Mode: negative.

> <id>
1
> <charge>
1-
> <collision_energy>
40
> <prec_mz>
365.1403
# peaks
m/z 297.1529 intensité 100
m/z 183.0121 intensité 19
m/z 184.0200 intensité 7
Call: Ion C17H26NaO5S-, likely [M-H+HCOONa]- of C16H26O3S; structure open. Another ion of the same compound would help confirm this. (p = 0.93). tR 537 s.

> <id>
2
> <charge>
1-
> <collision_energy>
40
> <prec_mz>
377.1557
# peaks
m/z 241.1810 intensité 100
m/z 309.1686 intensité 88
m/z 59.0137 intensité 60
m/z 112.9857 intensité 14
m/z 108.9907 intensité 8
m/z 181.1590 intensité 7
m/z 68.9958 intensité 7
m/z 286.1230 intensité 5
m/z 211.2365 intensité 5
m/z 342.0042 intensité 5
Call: No annotation. tR 518 s.

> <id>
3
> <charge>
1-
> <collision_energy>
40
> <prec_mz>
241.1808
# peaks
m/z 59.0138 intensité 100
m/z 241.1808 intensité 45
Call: The ion is C14H25O3-. (p = 0.91). tR 512 s.

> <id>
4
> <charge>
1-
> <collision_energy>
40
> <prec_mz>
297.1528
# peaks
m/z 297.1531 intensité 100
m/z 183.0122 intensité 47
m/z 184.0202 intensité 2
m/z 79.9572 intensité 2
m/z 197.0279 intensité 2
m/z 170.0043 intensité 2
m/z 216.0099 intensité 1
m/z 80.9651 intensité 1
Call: The ion is C16H25O3S-. Class: Benzene and substituted derivatives. (p = 1.00). tR 530 s.

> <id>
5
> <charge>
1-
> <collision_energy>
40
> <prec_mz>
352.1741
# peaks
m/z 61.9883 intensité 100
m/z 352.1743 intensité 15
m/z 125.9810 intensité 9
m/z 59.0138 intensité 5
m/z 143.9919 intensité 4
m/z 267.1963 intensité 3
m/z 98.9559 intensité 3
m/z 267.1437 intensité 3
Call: Unassigned. tR 531 s.

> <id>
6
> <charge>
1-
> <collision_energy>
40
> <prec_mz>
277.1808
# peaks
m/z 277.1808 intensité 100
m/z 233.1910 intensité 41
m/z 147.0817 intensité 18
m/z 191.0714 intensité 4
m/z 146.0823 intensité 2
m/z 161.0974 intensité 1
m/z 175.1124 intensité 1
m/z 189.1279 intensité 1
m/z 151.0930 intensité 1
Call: Peaks explained: 233.1910 C16H25O-, 191.0714 C11H11O3-, 147.0817 C10H11O-. The ion is C17H25O3-. (p = 1.00). tR 535 s.

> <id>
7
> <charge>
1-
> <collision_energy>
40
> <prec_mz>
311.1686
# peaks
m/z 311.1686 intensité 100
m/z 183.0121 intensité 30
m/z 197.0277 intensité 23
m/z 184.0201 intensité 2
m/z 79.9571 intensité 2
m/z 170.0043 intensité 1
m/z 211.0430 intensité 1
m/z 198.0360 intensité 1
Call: The ion is C17H27O3S-. (p = 1.00). tR 541 s.

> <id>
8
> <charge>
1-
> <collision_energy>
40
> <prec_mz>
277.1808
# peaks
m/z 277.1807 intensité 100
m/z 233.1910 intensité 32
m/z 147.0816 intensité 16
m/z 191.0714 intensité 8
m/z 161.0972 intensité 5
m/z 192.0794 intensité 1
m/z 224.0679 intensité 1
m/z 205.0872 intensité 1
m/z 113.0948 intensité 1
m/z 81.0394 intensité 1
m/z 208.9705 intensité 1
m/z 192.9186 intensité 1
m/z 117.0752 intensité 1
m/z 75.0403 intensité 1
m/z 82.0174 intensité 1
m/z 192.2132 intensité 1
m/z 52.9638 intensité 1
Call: Main product ions: 233.1910 C16H25O-, 191.0714 C11H11O3-, 161.0972 C11H13O-, 147.0816 C10H11O-. Ion C17H25O3-, likely [M-H]- of C17H26O3; structure open. (p = 0.99). tR 528 s.

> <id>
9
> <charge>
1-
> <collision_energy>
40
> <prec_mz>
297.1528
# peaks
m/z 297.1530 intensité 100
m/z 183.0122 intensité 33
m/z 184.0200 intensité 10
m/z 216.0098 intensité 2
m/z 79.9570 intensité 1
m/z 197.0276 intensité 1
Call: The ion is C16H25O3S-. (p = 1.00). tR 538 s.

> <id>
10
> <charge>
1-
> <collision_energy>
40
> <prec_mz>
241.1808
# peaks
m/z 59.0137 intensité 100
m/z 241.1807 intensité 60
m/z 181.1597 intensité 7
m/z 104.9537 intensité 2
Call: Fragment formulas: 181.1597 C12H21O-, 59.0137 C2H3O2-. The ion is C14H25O3-. (p = 1.00). tR 520 s.

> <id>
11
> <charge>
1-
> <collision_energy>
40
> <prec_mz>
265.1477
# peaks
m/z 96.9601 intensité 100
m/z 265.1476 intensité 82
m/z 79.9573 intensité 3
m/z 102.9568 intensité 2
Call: Ion C12H25O4S-, likely [M-H]- of C12H26O4S; structure open. (p = 0.95). tR 538 s.
Structure candidates for C12H26O4S [M-H]-, most likely first: Dodecyl sulfate, CCCCCCCCCCCCOS(=O)(=O)O, p=0.30; dodecan-5-yl hydrogen sulfate, CCCCCCCC(CCCC)OS(=O)(=O)O, p=0.06; dodecan-6-yl hydrogen sulfate, CCCCCCC(CCCCC)OS(=O)(=O)O, p=0.06; 7-methylundecyl hydrogen sulfate, CCCCC(C)CCCCCCOS(=O)(=O)O, p=0.05; 2-methylundecyl hydrogen sulfate, CCCCCCCCCC(C)COS(=O)(=O)O, p=0.04; something else, p=0.49

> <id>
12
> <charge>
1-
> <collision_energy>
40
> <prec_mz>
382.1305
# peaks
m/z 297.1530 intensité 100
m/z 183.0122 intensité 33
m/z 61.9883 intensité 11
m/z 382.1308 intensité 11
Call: Unassigned. tR 534 s.

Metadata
Sample origin: Mus musculus
Acquired on: Thermo Q Exactive HF hybrid Orbitrap
Treatment: cold exposure 4 C
Material: brown adipose tissue
Genotype: wild type
Time: 2 days
Method: negative mode, BEH C18
Study: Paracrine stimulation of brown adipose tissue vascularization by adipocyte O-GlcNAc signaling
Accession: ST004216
